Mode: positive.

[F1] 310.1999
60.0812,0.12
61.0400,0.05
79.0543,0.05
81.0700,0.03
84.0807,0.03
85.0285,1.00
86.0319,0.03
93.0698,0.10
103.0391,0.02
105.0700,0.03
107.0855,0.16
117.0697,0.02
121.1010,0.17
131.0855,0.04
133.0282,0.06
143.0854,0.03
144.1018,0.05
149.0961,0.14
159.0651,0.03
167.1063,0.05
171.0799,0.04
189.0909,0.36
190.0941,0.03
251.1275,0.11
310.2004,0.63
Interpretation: acylcarnitine; CAR 10:3; C17H27NO4; [M+H]+. It comes off at 3.5 min.
Peak formulas, by exact mass: 60.0812 C3H10N+ | 79.0543 C6H7+ | 85.0285 C4H5O2+ | 93.0698 C7H9+ | 107.0855 C8H11+ | 121.1010 C9H13+ | 133.0282 C8H5O2+ | 144.1018 C7H14NO2+ | 149.0961 C10H13O+ | 167.1063 C10H15O2+ | 251.1275 C14H19O4+ | 310.2004 C17H28NO4+ (precursor)

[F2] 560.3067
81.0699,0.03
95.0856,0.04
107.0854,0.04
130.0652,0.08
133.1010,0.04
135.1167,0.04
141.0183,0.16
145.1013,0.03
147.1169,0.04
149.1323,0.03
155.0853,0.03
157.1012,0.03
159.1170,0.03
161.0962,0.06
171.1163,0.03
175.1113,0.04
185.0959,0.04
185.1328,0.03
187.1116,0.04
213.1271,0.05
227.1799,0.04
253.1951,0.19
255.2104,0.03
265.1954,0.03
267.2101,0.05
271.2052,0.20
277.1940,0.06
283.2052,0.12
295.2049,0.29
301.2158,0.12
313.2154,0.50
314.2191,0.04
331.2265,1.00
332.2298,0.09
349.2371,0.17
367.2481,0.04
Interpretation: Ion C27H46NO11+, likely [M+NH4]+ of C27H42O11; structure open. Likely class: Steroids and steroid derivatives. It comes off at 3.6 min.
Peak formulas, by exact mass: 107.0854 C8H11+ | 133.1010 C10H13+ | 141.0183 C6H5O4+ | 147.1169 C11H15+ | 161.0962 C11H13O+ | 175.1113 C12H15O+ | 185.0959 C13H13O+ | 187.1116 C13H15O+ | 213.1271 C15H17O+ | 253.1951 C19H25+ | 267.2101 C20H27+ | 271.2052 C19H27O+ | 277.1940 C21H25+ | 283.2052 C20H27O+ | 295.2049 C21H27O+ | 301.2158 C20H29O2+ | 331.2265 C21H31O3+ | 349.2371 C21H33O4+
Structure candidates for C27H42O11 [M+NH4]+, most likely first: CC12CCC(OC3OC(C(=O)O)C(O)C(O)C3O)CC1CCC1C2C(O)CC2(C)C1CCC2(O)C(=O)CO (0.12) | Cortolone-3-glucuronide, CC12CC(OC3OC(C(=O)O)C(O)C(O)C3O)CCC1CCC1C2C(=O)CC2(C)C1CCC2(O)C(O)CO (0.09) | none of these (0.79)

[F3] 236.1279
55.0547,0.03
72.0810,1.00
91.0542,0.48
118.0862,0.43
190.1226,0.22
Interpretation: C13H17NO3, [M+H]+, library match (level 2). SMILES CC(C)C(NC(=O)Cc1ccccc1)C(=O)O. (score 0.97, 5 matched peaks). It comes off at 3.6 min.
Peak formulas, by exact mass: 55.0547 C4H7+ | 72.0810 C4H10N+ valine immonium | 91.0542 C7H7+ benzyl/tropylium | 118.0862 C5H12NO2+ (*NC(C(=O)O)C(C)C) | 190.1226 C12H16NO+

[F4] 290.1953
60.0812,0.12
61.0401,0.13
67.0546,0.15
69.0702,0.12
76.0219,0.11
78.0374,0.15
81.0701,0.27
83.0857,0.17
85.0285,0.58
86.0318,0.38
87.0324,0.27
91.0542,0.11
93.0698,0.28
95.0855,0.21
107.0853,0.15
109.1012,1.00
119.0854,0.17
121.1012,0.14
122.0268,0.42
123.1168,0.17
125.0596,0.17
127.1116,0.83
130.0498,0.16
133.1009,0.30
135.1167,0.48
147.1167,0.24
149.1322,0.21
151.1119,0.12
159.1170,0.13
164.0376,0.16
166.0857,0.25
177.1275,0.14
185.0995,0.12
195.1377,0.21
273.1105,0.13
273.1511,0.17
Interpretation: Lipid: CAR 7:0;O (C14H27NO5, [M+H]+). It comes off at 3.4 min.
Peak formulas, by exact mass: 60.0812 C3H10N+ | 67.0546 C5H7+ | 69.0702 C5H9+ | 81.0701 C6H9+ | 83.0857 C6H11+ | 85.0285 C4H5O2+ | 91.0542 C7H7+ | 93.0698 C7H9+ | 95.0855 C7H11+ | 107.0853 C8H11+ | 109.1012 C8H13+ | 119.0854 C9H11+ | 121.1012 C9H13+ | 123.1168 C9H15+ | 125.0596 C7H9O2+ | 127.1116 C8H15O+ | 130.0498 C5H8NO3+ | 133.1009 C10H13+ | 135.1167 C10H15+ | 147.1167 C11H15+ | 149.1322 C11H17+ | 151.1119 C10H15O+ | 159.1170 C12H15+ | 177.1275 C12H17O+ | 195.1377 C12H19O2+

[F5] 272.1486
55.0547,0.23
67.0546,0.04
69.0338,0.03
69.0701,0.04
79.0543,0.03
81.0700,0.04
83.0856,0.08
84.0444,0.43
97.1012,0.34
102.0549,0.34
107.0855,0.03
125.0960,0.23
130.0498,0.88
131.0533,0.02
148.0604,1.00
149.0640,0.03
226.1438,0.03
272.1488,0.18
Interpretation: Level 3: related to the [M+H-H2O]+ ion of 3-hydroxylauroyl glutamic acid, CCCCCCCCCC(O)CC(=O)NC(CCC(=O)O)C(=O)O, with -C4H8 (-56.0626 Da). That gives C13H22NO5+. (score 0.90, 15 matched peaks). It comes off at 3.5 min.
Peak formulas, by exact mass: 55.0547 C4H7+ | 67.0546 C5H7+ | 69.0701 C5H9+ | 79.0543 C6H7+ | 81.0700 C6H9+ | 83.0856 C6H11+ | 84.0444 C4H6NO+ | 97.1012 C7H13+ | 102.0549 C4H8NO2+ | 107.0855 C8H11+ | 125.0960 C8H13O+ | 130.0498 C5H8NO3+ | 148.0604 C5H10NO4+ | 226.1438 C12H20NO3+ | 272.1488 C13H22NO5+ (precursor)

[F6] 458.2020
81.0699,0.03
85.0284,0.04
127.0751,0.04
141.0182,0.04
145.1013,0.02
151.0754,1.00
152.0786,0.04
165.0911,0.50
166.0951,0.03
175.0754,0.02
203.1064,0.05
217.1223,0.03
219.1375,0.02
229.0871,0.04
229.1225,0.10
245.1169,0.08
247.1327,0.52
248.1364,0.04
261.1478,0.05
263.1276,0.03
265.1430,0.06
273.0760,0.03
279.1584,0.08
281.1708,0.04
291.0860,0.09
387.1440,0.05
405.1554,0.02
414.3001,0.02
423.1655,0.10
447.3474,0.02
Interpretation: Ion C21H32NO10+, likely [M+NH4]+ of C21H28O10; structure open. Likely class: Organooxygen compounds. It comes off at 3.6 min.
Peak formulas, by exact mass: 85.0284 C4H5O2+ | 127.0751 C7H11O2+ | 151.0754 C9H11O2+ | 165.0911 C10H13O2+ | 203.1064 C13H15O2+ | 229.1225 C15H17O2+ | 245.1169 C15H17O3+ | 247.1327 C15H19O3+ | 261.1478 C16H21O3+ | 265.1430 C15H21O4+ | 279.1584 C16H23O4+ | 387.1440 C21H23O7+ | 423.1655 C21H27O9+
Structure candidates for C21H28O10 [M+NH4]+, most likely first: gamma-CEHC glucuronide, Cc1c(OC2OC(C(=O)O)C(O)C(O)C2O)cc2c(c1C)OC(C)(CCC(=O)O)CC2 (0.20) | none of these (0.80)

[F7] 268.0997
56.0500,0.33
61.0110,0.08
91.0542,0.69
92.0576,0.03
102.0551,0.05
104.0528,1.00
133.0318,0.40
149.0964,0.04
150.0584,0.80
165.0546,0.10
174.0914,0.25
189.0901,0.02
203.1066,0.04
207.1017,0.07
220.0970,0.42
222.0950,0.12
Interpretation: C13H17NO3S, [M+H]+, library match (level 2). SMILES CSCCC(NC(=O)Cc1ccccc1)C(=O)O. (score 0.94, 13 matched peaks). It comes off at 3.6 min.
Peak formulas, by exact mass: 56.0500 C3H6N+ | 61.0110 C2H5S+ | 91.0542 C7H7+ benzyl/tropylium | 102.0551 C4H8NO2+ | 104.0528 C4H10NS+ | 133.0318 C5H9O2S+ (*C(CCSC)C(=O)O) | 150.0584 C5H12NO2S+ (*NC(CCSC)C(=O)O) | 174.0914 C11H12NO+ | 220.0970 C12H14NO3+ | 222.0950 C12H16NOS+

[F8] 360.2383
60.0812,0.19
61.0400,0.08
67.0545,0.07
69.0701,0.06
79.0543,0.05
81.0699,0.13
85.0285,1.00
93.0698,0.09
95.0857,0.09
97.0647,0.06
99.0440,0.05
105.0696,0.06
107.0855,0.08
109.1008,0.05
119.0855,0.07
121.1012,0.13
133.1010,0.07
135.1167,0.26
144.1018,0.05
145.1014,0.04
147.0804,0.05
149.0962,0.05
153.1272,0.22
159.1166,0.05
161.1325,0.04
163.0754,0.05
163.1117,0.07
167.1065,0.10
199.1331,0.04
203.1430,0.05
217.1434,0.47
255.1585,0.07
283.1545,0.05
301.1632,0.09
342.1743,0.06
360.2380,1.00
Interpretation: CAR 11:1;O2, C18H33NO6, [M+H]+; acylcarnitine by its class-specific fragments. Only the carbons, unsaturation and extra oxygens of the chain are known. It comes off at 3.5 min.
Peak formulas, by exact mass: 60.0812 C3H10N+ | 67.0545 C5H7+ | 69.0701 C5H9+ | 79.0543 C6H7+ | 81.0699 C6H9+ | 85.0285 C4H5O2+ | 93.0698 C7H9+ | 95.0857 C7H11+ | 97.0647 C6H9O+ | 99.0440 C5H7O2+ | 105.0696 C8H9+ | 107.0855 C8H11+ | 109.1008 C8H13+ | 119.0855 C9H11+ | 121.1012 C9H13+ | 133.1010 C10H13+ | 135.1167 C10H15+ | 144.1018 C7H14NO2+ | 145.1014 C11H13+ | 147.0804 C10H11O+ | 149.0962 C10H13O+ | 153.1272 C10H17O+ | 159.1166 C12H15+ | 161.1325 C12H17+ | 163.0754 C10H11O2+ | 163.1117 C11H15O+ | 167.1065 C10H15O2+ | 199.1331 C11H19O3+ | 217.1434 C11H21O4+ | 255.1585 C14H23O4+ | 283.1545 C15H23O5+ | 360.2380 C18H34NO6+ (precursor)

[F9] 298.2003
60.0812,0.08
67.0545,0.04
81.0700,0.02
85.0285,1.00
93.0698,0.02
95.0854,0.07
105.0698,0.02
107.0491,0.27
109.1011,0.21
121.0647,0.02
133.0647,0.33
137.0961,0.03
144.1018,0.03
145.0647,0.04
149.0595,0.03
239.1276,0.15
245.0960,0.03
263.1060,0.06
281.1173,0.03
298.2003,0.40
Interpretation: Level 3: CAR 9:2 | C16H27NO4 | [M+H]+. It comes off at 3.5 min.
Peak formulas, by exact mass: 60.0812 C3H10N+ | 67.0545 C5H7+ | 85.0285 C4H5O2+ | 95.0854 C7H11+ | 107.0491 C7H7O+ | 109.1011 C8H13+ | 133.0647 C9H9O+ | 239.1276 C13H19O4+ | 298.2003 C16H28NO4+ (precursor)

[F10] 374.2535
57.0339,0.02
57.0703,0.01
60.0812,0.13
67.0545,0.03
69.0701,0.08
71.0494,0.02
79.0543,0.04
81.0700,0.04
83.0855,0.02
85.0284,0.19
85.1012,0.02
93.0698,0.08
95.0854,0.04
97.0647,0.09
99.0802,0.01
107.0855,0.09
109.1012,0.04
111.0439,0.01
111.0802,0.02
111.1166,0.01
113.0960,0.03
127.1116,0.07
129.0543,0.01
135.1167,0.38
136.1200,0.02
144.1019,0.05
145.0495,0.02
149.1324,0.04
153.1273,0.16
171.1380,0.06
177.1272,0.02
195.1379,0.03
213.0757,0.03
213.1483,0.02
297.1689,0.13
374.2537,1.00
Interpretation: Level 3: CAR 12:1;O2 | C19H35NO6 | [M+H]+. It comes off at 3.5 min.
Peak formulas, by exact mass: 57.0339 C3H5O+ | 60.0812 C3H10N+ | 67.0545 C5H7+ | 69.0701 C5H9+ | 71.0494 C4H7O+ | 79.0543 C6H7+ | 81.0700 C6H9+ | 83.0855 C6H11+ | 85.0284 C4H5O2+ | 85.1012 C6H13+ | 93.0698 C7H9+ | 95.0854 C7H11+ | 97.0647 C6H9O+ | 107.0855 C8H11+ | 109.1012 C8H13+ | 111.0802 C7H11O+ | 113.0960 C7H13O+ | 127.1116 C8H15O+ | 135.1167 C10H15+ | 144.1019 C7H14NO2+ | 145.0495 C6H9O4+ | 149.1324 C11H17+ | 153.1273 C10H17O+ | 171.1380 C10H19O2+ | 195.1379 C12H19O2+ | 213.1483 C12H21O3+ | 297.1689 C16H25O5+ | 374.2537 C19H36NO6+ (precursor)

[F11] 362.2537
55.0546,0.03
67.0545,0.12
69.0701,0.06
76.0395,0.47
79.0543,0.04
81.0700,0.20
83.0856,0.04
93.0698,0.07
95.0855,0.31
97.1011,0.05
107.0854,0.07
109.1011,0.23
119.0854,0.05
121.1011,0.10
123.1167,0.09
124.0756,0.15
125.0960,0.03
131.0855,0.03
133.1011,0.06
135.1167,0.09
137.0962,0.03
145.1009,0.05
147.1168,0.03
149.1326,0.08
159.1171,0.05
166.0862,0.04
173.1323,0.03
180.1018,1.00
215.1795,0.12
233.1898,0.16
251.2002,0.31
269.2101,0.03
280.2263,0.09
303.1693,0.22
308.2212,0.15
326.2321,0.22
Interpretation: Ion C18H36NO6+, likely [M+H]+ of C18H35NO6; structure open. It comes off at 3.4 min.
Peak formulas, by exact mass: 67.0545 C5H7+ | 69.0701 C5H9+ | 76.0395 C2H6NO2+ | 81.0700 C6H9+ | 83.0856 C6H11+ | 93.0698 C7H9+ | 95.0855 C7H11+ | 97.1011 C7H13+ | 107.0854 C8H11+ | 109.1011 C8H13+ | 119.0854 C9H11+ | 121.1011 C9H13+ | 123.1167 C9H15+ | 124.0756 C7H10NO+ | 133.1011 C10H13+ | 135.1167 C10H15+ | 145.1009 C11H13+ | 149.1326 C11H17+ | 159.1171 C12H15+ | 166.0862 C9H12NO2+ | 180.1018 C10H14NO2+ | 215.1795 C16H23+ | 233.1898 C16H25O+ | 251.2002 C16H27O2+ | 280.2263 C17H30NO2+ | 308.2212 C18H30NO3+ | 326.2321 C18H32NO4+
Structure candidates for C18H35NO6 [M+H]+, most likely first: O=C(O)CNC(=O)CCCCCCCC(O)C(O)CCCCCCO (in silico) (0.15) | none of these (0.85)

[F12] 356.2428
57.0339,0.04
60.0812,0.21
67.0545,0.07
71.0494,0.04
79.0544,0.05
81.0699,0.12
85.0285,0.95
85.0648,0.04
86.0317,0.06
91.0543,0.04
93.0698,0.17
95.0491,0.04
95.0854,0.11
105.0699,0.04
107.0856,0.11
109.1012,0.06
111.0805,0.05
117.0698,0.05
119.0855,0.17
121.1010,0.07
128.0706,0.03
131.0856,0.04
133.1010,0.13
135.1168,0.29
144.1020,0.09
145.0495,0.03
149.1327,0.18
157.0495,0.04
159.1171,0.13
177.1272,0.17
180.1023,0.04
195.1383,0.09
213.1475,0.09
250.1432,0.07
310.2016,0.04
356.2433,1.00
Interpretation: acylcarnitine; CAR 12:2;O; C19H33NO5; [M+H]+. It comes off at 3.5 min.
Peak formulas, by exact mass: 57.0339 C3H5O+ | 60.0812 C3H10N+ | 67.0545 C5H7+ | 71.0494 C4H7O+ | 79.0544 C6H7+ | 81.0699 C6H9+ | 85.0285 C4H5O2+ | 85.0648 C5H9O+ | 91.0543 C7H7+ | 93.0698 C7H9+ | 95.0854 C7H11+ | 105.0699 C8H9+ | 107.0856 C8H11+ | 109.1012 C8H13+ | 111.0805 C7H11O+ | 117.0698 C9H9+ | 119.0855 C9H11+ | 121.1010 C9H13+ | 131.0856 C10H11+ | 133.1010 C10H13+ | 135.1168 C10H15+ | 144.1020 C7H14NO2+ | 149.1327 C11H17+ | 159.1171 C12H15+ | 177.1272 C12H17O+ | 180.1023 C10H14NO2+ | 195.1383 C12H19O2+ | 213.1475 C12H21O3+ | 310.2016 C17H28NO4+ | 356.2433 C19H34NO5+ (precursor)

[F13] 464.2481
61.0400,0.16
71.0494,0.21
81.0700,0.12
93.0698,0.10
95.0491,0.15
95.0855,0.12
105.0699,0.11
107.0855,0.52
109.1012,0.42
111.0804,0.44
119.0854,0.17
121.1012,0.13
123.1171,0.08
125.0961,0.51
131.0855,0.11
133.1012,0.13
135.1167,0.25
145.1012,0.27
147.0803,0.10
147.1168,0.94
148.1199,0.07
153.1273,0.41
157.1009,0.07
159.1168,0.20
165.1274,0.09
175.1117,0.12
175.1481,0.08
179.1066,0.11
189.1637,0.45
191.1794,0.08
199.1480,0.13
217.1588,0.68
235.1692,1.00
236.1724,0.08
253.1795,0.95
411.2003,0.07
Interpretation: Ion C21H38NO10+, likely [M+NH4]+ of C21H34O10; structure open. It comes off at 3.6 min.
Peak formulas, by exact mass: 71.0494 C4H7O+ | 81.0700 C6H9+ | 93.0698 C7H9+ | 95.0491 C6H7O+ | 95.0855 C7H11+ | 105.0699 C8H9+ | 107.0855 C8H11+ | 109.1012 C8H13+ | 111.0804 C7H11O+ | 119.0854 C9H11+ | 121.1012 C9H13+ | 123.1171 C9H15+ | 125.0961 C8H13O+ | 131.0855 C10H11+ | 133.1012 C10H13+ | 135.1167 C10H15+ | 145.1012 C11H13+ | 147.0803 C10H11O+ | 147.1168 C11H15+ | 153.1273 C10H17O+ | 157.1009 C12H13+ | 159.1168 C12H15+ | 165.1274 C11H17O+ | 175.1117 C12H15O+ | 175.1481 C13H19+ | 179.1066 C11H15O2+ | 189.1637 C14H21+ | 191.1794 C14H23+ | 199.1480 C15H19+ | 217.1588 C15H21O+ | 235.1692 C15H23O2+ | 253.1795 C15H25O3+ | 411.2003 C21H31O8+

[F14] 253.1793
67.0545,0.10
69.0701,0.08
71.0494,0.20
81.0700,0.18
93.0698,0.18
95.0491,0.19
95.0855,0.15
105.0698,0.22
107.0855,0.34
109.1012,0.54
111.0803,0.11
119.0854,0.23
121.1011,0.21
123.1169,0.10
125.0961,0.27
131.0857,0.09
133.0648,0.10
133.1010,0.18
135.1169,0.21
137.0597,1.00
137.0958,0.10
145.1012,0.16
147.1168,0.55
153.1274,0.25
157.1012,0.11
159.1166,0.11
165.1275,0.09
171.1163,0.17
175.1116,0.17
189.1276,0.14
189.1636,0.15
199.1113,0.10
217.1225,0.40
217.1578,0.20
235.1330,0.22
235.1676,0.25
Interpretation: The ion is C15H25O3+. It comes off at 3.6 min.
Peak formulas, by exact mass: 67.0545 C5H7+ | 69.0701 C5H9+ | 71.0494 C4H7O+ | 81.0700 C6H9+ | 93.0698 C7H9+ | 95.0491 C6H7O+ | 95.0855 C7H11+ | 105.0698 C8H9+ | 107.0855 C8H11+ | 109.1012 C8H13+ | 111.0803 C7H11O+ | 119.0854 C9H11+ | 121.1011 C9H13+ | 123.1169 C9H15+ | 125.0961 C8H13O+ | 131.0857 C10H11+ | 133.0648 C9H9O+ | 133.1010 C10H13+ | 135.1169 C10H15+ | 137.0597 C8H9O2+ | 137.0958 C9H13O+ | 147.1168 C11H15+ | 153.1274 C10H17O+ | 157.1012 C12H13+ | 159.1166 C12H15+ | 165.1275 C11H17O+ | 171.1163 C13H15+ | 175.1116 C12H15O+ | 189.1276 C13H17O+ | 189.1636 C14H21+ | 217.1578 C15H21O+

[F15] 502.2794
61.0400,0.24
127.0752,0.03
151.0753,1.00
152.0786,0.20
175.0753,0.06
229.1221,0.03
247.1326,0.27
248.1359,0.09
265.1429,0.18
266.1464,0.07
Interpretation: Not annotated. It comes off at 3.4 min.

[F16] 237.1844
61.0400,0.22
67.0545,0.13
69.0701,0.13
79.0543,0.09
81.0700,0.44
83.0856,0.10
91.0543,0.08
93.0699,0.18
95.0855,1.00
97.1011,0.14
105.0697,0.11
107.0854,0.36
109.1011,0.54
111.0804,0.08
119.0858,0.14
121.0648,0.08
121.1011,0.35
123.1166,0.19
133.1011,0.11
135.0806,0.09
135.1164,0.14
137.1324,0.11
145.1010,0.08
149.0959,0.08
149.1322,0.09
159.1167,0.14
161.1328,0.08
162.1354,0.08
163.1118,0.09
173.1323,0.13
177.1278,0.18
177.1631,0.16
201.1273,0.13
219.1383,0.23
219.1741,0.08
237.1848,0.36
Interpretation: The ion is C15H25O2+. It comes off at 3.5 min.
Peak formulas, by exact mass: 67.0545 C5H7+ | 69.0701 C5H9+ | 79.0543 C6H7+ | 81.0700 C6H9+ | 83.0856 C6H11+ | 91.0543 C7H7+ | 93.0699 C7H9+ | 95.0855 C7H11+ | 97.1011 C7H13+ | 105.0697 C8H9+ | 107.0854 C8H11+ | 109.1011 C8H13+ | 111.0804 C7H11O+ | 119.0858 C9H11+ | 121.0648 C8H9O+ | 121.1011 C9H13+ | 123.1166 C9H15+ | 133.1011 C10H13+ | 135.0806 C9H11O+ | 135.1164 C10H15+ | 137.1324 C10H17+ | 149.0959 C10H13O+ | 149.1322 C11H17+ | 159.1167 C12H15+ | 161.1328 C12H17+ | 163.1118 C11H15O+ | 173.1323 C13H17+ | 177.1278 C12H17O+ | 177.1631 C13H21+ | 219.1741 C15H23O+ | 237.1848 C15H25O2+ (precursor)

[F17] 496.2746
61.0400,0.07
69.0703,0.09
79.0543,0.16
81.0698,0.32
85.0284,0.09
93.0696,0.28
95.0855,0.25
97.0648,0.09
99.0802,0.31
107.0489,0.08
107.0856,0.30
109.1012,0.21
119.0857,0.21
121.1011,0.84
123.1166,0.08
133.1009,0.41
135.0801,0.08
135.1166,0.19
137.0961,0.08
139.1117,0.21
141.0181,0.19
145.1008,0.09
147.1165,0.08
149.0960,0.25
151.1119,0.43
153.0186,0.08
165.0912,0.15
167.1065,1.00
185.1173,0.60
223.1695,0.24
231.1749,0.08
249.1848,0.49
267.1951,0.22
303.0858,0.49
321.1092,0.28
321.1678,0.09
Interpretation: Ion C22H42NO11+, likely [M+NH4]+ of C22H38O11; structure open. It comes off at 3.5 min.
Peak formulas, by exact mass: 69.0703 C5H9+ | 79.0543 C6H7+ | 81.0698 C6H9+ | 85.0284 C4H5O2+ | 93.0696 C7H9+ | 95.0855 C7H11+ | 97.0648 C6H9O+ | 99.0802 C6H11O+ | 107.0489 C7H7O+ | 107.0856 C8H11+ | 109.1012 C8H13+ | 119.0857 C9H11+ | 121.1011 C9H13+ | 123.1166 C9H15+ | 133.1009 C10H13+ | 135.0801 C9H11O+ | 135.1166 C10H15+ | 137.0961 C9H13O+ | 139.1117 C9H15O+ | 141.0181 C6H5O4+ | 145.1008 C11H13+ | 147.1165 C11H15+ | 149.0960 C10H13O+ | 151.1119 C10H15O+ | 153.0186 C7H5O4+ | 165.0912 C10H13O2+ | 167.1065 C10H15O2+ | 185.1173 C10H17O3+ | 223.1695 C14H23O2+ | 231.1749 C16H23O+ | 249.1848 C16H25O2+ | 267.1951 C16H27O3+

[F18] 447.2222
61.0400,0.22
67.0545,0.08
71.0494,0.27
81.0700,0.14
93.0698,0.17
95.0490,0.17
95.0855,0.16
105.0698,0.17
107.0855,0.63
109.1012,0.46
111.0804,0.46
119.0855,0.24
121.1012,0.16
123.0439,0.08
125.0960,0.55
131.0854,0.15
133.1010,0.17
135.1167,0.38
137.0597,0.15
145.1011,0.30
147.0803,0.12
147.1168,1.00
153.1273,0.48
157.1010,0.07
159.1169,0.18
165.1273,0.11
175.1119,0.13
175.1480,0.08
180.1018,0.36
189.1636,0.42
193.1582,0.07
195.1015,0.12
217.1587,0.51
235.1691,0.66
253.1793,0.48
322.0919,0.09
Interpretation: The ion is C21H35O10+. It comes off at 3.5 min.
Peak formulas, by exact mass: 67.0545 C5H7+ | 71.0494 C4H7O+ | 81.0700 C6H9+ | 93.0698 C7H9+ | 95.0490 C6H7O+ | 95.0855 C7H11+ | 105.0698 C8H9+ | 107.0855 C8H11+ | 109.1012 C8H13+ | 111.0804 C7H11O+ | 119.0855 C9H11+ | 121.1012 C9H13+ | 123.0439 C7H7O2+ | 125.0960 C8H13O+ | 131.0854 C10H11+ | 133.1010 C10H13+ | 135.1167 C10H15+ | 137.0597 C8H9O2+ | 145.1011 C11H13+ | 147.0803 C10H11O+ | 147.1168 C11H15+ | 153.1273 C10H17O+ | 157.1010 C12H13+ | 159.1169 C12H15+ | 165.1273 C11H17O+ | 175.1119 C12H15O+ | 175.1480 C13H19+ | 189.1636 C14H21+ | 193.1582 C13H21O+ | 195.1015 C11H15O3+ | 217.1587 C15H21O+ | 235.1691 C15H23O2+ | 253.1793 C15H25O3+

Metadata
Organism or sample type: Homo sapiens
Instrument: Q Exactive
Material: urine
Method: C18 RP-UHPLC, positive mode, Q Exactive
Title: IIN - Seed Urine Data
Repository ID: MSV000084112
